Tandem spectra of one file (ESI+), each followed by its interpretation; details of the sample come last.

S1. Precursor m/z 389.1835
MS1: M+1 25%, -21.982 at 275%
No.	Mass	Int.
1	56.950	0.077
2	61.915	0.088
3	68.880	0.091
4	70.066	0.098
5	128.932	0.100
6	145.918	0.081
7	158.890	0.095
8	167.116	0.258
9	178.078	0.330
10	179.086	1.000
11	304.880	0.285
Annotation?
Likely formula C22H26N2O3 ([M+Na]+, ion C22H26N2NaO3+). This ion alone may not settle the call. Eluted at 512 s. Energy setting: 55.
Annotated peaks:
- 179.086 C14H11+
- 178.078 C14H10+•
- 167.116 C7H16N2NaO+
- 70.066 C4H8N+

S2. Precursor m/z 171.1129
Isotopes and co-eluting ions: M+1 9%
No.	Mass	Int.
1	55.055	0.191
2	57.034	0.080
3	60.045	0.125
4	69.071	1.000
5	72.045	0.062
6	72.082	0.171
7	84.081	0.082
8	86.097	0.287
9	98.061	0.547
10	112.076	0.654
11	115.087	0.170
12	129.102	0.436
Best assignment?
Likely formula C8H14N2O2 ([M+H]+, ion C8H15N2O2+). Eluted at 513 s. Energy setting: 55.
Annotated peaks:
- 129.102 C6H13N2O+
- 115.087 C5H11N2O+
- 112.076 C6H10NO+
- 98.061 C5H8NO+
- 86.097 C5H12N+
- 84.081 C5H10N+
- 72.082 C4H10N+
- 72.045 C3H6NO+
- 69.071 C5H9+
- 60.045 C2H6NO+
- 57.034 C3H5O+
- 55.055 C4H7+

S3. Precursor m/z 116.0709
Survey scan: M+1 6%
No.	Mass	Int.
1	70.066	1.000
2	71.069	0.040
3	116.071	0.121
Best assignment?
Likely formula C5H9NO2 ([M+H]+, ion C5H10NO2+). Likely class: Carboxylic acids and derivatives. Eluted at 514 s. Energy setting: 55.
Structure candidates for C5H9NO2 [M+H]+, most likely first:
- 45% Proline, O=C(O)C1CCCN1
- 55% something else
Annotated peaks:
- 116.071 C5H10NO2+ (precursor)
- 70.066 C4H8N+

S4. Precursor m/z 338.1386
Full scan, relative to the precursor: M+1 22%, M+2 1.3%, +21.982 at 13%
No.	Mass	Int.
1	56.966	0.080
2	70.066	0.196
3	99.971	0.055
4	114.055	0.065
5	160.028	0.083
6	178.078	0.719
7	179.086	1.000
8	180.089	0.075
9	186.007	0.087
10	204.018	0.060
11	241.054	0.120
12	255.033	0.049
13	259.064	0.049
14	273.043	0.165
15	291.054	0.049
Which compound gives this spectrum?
Composition C20H20NO4+; not identified further. Eluted at 514 s. Energy setting: 55.
Annotated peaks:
- 179.086 C14H11+
- 178.078 C14H10+•
- 114.055 C5H8NO2+
- 70.066 C4H8N+

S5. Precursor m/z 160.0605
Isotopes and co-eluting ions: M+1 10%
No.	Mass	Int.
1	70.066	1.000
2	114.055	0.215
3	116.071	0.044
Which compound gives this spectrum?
Composition C6H10NO4+; not identified further. Eluted at 514 s. Energy setting: 55.
Annotated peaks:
- 116.071 C5H10NO2+
- 114.055 C5H8NO2+
- 70.066 C4H8N+

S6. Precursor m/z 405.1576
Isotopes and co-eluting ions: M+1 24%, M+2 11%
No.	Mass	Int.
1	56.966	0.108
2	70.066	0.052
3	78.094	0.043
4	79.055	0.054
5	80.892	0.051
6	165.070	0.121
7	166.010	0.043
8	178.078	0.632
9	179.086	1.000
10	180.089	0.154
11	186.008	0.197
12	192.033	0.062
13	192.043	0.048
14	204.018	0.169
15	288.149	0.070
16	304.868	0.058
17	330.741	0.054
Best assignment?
Likely formula C22H26N2O3 ([M+K]+, ion C22H26KN2O3+). This ion alone may not settle the call. Eluted at 515 s. Energy setting: 55.
Annotated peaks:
- 192.043 C8H11KNO2+
- 179.086 C14H11+
- 178.078 C14H10+•
- 165.070 C13H9+
- 79.055 C6H7+
- 70.066 C4H8N+

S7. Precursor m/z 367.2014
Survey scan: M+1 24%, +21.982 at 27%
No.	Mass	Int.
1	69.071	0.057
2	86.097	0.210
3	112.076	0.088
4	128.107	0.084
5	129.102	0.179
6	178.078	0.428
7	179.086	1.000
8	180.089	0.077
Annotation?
Likely formula C22H26N2O3 ([M+H]+, ion C22H27N2O3+). Likely class: Fluorenes. Eluted at 520 s. Energy setting: 55.
Structure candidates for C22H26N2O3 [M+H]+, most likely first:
- 22% CC(=O)NCCCCCNC(=O)OCC1c2ccccc2-c2ccccc21 (in silico)
- 78% something else
Annotated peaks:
- 179.086 C14H11+
- 178.078 C14H10+•
- 129.102 C6H13N2O+
- 128.107 C7H14NO+
- 112.076 C6H10NO+
- 86.097 C5H12N+
- 69.071 C5H9+

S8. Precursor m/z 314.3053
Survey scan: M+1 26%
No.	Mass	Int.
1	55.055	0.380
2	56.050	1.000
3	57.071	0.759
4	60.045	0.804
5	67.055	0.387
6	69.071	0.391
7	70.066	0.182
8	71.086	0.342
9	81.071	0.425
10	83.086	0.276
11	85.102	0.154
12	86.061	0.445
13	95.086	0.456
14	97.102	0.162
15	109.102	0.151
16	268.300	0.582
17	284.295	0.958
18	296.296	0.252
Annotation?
Composition C19H40NO2+; not identified further. Eluted at 522 s. Energy setting: 55.
Annotated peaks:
- 296.296 C19H38NO+
- 109.102 C8H13+
- 97.102 C7H13+
- 95.086 C7H11+
- 86.061 C4H8NO+
- 85.102 C6H13+
- 83.086 C6H11+
- 81.071 C6H9+
- 71.086 C5H11+
- 70.066 C4H8N+
- 69.071 C5H9+
- 67.055 C5H7+
- 60.045 C2H6NO+
- 57.071 C4H9+
- 56.050 C3H6N+
- 55.055 C4H7+

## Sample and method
Organism: Bacteroides fragilis
Mass spectrometer: Thermo Q-Exactive HF
Run details: material: microbial cells; treatment: 13C-labelled inulin tracer; method: Fmoc-derivatization-LC-HRMS; strain: ATCC 25285; time: 24 h; sample source: Bacteroides fragilis cells
Data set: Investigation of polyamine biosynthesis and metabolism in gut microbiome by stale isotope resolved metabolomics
